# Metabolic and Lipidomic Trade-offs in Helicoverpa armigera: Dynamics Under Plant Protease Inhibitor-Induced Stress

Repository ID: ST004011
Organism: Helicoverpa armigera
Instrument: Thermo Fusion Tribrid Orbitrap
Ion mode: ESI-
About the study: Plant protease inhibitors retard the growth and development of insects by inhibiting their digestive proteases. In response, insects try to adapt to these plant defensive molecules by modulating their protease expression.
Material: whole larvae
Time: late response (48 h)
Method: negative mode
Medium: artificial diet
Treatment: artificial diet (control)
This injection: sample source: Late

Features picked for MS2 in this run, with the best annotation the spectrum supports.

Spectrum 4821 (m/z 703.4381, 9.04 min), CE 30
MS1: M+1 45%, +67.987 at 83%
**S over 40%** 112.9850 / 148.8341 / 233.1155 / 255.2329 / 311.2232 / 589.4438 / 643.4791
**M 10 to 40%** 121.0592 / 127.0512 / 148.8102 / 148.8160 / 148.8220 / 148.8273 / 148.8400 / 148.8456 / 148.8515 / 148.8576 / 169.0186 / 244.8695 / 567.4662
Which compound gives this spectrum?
Unassigned.

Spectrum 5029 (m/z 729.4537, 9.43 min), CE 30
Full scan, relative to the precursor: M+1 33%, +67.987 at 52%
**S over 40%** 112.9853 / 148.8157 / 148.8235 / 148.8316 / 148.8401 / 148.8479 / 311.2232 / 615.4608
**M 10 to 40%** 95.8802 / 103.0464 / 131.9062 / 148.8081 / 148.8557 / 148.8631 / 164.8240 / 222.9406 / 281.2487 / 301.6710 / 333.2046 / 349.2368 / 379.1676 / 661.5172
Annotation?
No annotation.

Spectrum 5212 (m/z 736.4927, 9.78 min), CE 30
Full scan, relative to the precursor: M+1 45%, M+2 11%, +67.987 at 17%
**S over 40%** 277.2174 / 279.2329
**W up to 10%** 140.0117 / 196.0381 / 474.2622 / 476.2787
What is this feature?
Head-group and chain ions give phosphatidylethanolamine: PE 18:2_18:3, C41H72NO8P, [M-H]-.
Peaks: 277.2174 C18H29O2-; 279.2329 C18H31O2-

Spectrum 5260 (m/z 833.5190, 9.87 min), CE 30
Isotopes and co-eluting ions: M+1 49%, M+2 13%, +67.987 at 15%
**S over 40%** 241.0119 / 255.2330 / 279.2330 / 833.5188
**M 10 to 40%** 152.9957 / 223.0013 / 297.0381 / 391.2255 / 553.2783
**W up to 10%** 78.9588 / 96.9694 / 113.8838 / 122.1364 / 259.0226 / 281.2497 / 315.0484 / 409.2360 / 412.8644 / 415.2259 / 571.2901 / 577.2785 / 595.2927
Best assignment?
Fragments are those of a phosphatidylinositol. Mass fits PI 16:0_18:2, C43H79O13P, as [M-H]-.
Peaks: 78.9588 O3P-; 96.9694 H2O4P-; 152.9957 C3H6O5P-; 223.0013 C6H8O7P-; 241.0119 C6H10O8P-; 255.2330 C16H31O2-; 259.0226 C6H12O9P-; 279.2330 C18H31O2-; 297.0381 C9H14O9P-; 553.2783 C25H46O11P-; 571.2901 C25H48O12P-; 577.2785 C27H46O11P-; 833.5188 C43H78O13P- precursor
